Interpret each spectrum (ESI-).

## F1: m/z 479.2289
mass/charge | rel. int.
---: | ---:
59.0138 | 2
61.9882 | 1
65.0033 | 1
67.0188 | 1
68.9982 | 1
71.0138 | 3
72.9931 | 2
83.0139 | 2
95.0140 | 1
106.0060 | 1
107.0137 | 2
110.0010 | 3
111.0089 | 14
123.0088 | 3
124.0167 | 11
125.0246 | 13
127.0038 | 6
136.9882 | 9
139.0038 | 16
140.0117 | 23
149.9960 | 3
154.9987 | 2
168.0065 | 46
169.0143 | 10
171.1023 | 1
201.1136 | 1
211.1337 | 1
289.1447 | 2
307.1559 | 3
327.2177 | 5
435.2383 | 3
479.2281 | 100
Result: C25H35O9-; most likely C25H36O9 as [M-H]-. No structure assigned. Confidence 0.92. Collision energy 27.5.
Fragment ions: m/z 59.0138 C2H3O2- | m/z 71.0138 C3H3O2- | m/z 72.9931 C2HO3- | m/z 83.0139 C4H3O2- | m/z 111.0089 C5H3O3- | m/z 124.0167 C6H4O3-• | m/z 125.0246 C6H5O3- | m/z 127.0038 C5H3O4- | m/z 140.0117 C6H4O4-• | m/z 168.0065 C7H4O5-• | m/z 169.0143 C7H5O5- | m/z 289.1447 C17H21O4- | m/z 307.1559 C17H23O5- | m/z 327.2177 C18H31O5- | m/z 435.2383 C24H35O7- loss of CO2 | m/z 479.2281 precursor

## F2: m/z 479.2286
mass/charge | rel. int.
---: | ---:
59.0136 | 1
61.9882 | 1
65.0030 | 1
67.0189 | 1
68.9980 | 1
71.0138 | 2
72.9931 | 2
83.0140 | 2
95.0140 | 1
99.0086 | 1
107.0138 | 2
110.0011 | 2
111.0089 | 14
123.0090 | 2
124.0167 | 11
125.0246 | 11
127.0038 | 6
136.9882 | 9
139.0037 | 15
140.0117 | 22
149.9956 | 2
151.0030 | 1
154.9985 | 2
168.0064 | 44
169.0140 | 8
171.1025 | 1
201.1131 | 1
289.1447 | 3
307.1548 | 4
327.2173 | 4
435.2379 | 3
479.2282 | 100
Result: C25H35O9-; most likely C25H36O9 as [M-H]-. No structure assigned. Confidence 0.92. Collision energy 27.5.
Fragment ions: m/z 71.0138 C3H3O2- | m/z 72.9931 C2HO3- | m/z 83.0140 C4H3O2- | m/z 111.0089 C5H3O3- | m/z 124.0167 C6H4O3-• | m/z 125.0246 C6H5O3- | m/z 127.0038 C5H3O4- | m/z 140.0117 C6H4O4-• | m/z 168.0064 C7H4O5-• | m/z 169.0140 C7H5O5- | m/z 289.1447 C17H21O4- | m/z 307.1548 C17H23O5- | m/z 327.2173 C18H31O5- | m/z 479.2282 precursor

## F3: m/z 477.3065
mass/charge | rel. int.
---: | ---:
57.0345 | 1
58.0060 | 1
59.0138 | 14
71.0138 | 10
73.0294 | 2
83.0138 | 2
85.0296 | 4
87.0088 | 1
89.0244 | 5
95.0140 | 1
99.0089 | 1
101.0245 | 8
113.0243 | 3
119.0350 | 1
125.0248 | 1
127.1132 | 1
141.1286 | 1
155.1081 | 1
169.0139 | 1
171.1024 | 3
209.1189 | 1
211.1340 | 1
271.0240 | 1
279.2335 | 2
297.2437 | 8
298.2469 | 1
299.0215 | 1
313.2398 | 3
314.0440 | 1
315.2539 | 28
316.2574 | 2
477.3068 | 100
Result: C24H45O9-; most likely C24H46O9 as [M-H]-. No structure assigned. Likely class: Fatty Acyls. Confidence 0.98. Collision energy 27.5.
Ranked candidates for C24H46O9 [M-H]-: CCCCCCCCC(OC1OC(CO)C(O)C(O)C1O)C(O)CCCCCCCC(=O)O (in silico), p=0.08 | CCCCCCCCC(O)C(CCCCCCCC(=O)O)OC1OC(CO)C(O)C(O)C1O (in silico), p=0.07 | something else, p=0.85
Fragment ions: m/z 59.0138 C2H3O2- | m/z 71.0138 C3H3O2- | m/z 73.0294 C3H5O2- | m/z 83.0138 C4H3O2- | m/z 85.0296 C4H5O2- | m/z 89.0244 C3H5O3- | m/z 95.0140 C5H3O2- | m/z 101.0245 C4H5O3- | m/z 113.0243 C5H5O3- | m/z 119.0350 C4H7O4- | m/z 141.1286 C9H17O- | m/z 171.1024 C9H15O3- | m/z 279.2335 C18H31O2- | m/z 297.2437 C18H33O3- | m/z 313.2398 C18H33O4- | m/z 315.2539 C18H35O4- | m/z 477.3068 precursor

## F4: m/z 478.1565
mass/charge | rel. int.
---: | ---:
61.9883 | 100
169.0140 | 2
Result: Formula only (level 4): ion C19H28NO13-; adduct uncertain. Collision energy 27.5.

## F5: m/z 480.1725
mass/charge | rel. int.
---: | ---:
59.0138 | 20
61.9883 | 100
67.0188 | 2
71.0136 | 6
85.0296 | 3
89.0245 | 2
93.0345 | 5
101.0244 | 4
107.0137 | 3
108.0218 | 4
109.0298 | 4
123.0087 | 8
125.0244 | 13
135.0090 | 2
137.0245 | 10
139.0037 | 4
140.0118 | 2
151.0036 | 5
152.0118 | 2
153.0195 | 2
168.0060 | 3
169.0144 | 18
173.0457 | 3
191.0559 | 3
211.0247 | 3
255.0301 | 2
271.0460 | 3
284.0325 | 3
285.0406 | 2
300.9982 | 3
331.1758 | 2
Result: Precursor ion composition C19H30NO13-; no structure assigned. Collision energy 27.5.
Fragment ions: m/z 59.0138 C2H3O2- | m/z 71.0136 C3H3O2- | m/z 93.0345 C6H5O- | m/z 109.0298 C6H5O2- | m/z 125.0244 C6H5O3- | m/z 137.0245 C7H5O3- | m/z 169.0144 C7H5O5-

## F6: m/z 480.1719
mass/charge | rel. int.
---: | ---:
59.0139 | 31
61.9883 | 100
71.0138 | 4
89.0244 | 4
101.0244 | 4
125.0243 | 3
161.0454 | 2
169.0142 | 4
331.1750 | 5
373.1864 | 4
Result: The ion is best explained as C19H30NO13-. Collision energy 27.5.
Fragment ions: m/z 59.0139 C2H3O2- | m/z 71.0138 C3H3O2- | m/z 169.0142 C7H5O5- | m/z 373.1864 C18H29O8-

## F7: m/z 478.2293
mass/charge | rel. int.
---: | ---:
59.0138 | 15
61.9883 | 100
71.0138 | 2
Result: Precursor ion composition C21H36NO11-; no structure assigned. Collision energy 27.5.
Fragment ions: m/z 59.0138 C2H3O2-

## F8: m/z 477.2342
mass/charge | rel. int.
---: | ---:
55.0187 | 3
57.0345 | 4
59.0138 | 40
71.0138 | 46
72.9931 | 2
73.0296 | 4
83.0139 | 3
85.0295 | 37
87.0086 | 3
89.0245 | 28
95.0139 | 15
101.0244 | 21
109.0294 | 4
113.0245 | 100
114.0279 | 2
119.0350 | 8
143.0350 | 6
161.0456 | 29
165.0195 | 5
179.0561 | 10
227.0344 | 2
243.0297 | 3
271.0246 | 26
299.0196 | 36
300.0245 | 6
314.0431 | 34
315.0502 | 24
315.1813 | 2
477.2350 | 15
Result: C22H37O11-; most likely C22H38O11 as [M-H]-. No structure assigned. Likely class: Prenol lipids. Confidence 0.90. Collision energy 27.5.
Fragment ions: m/z 59.0138 C2H3O2- | m/z 71.0138 C3H3O2- | m/z 73.0296 C3H5O2- | m/z 85.0295 C4H5O2- | m/z 89.0245 C3H5O3- | m/z 95.0139 C5H3O2- | m/z 101.0244 C4H5O3- | m/z 113.0245 C5H5O3- | m/z 119.0350 C4H7O4- | m/z 143.0350 C6H7O4- | m/z 161.0456 C6H9O5- | m/z 165.0195 C8H5O4- | m/z 179.0561 C6H11O6- | m/z 477.2350 precursor

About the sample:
Study organism: Toxicodendron succedaneum
MS platform: Q Exactive
Study: Reference metabolome of Toxicodendron succedaneum, several tissues, redundant spectra removed
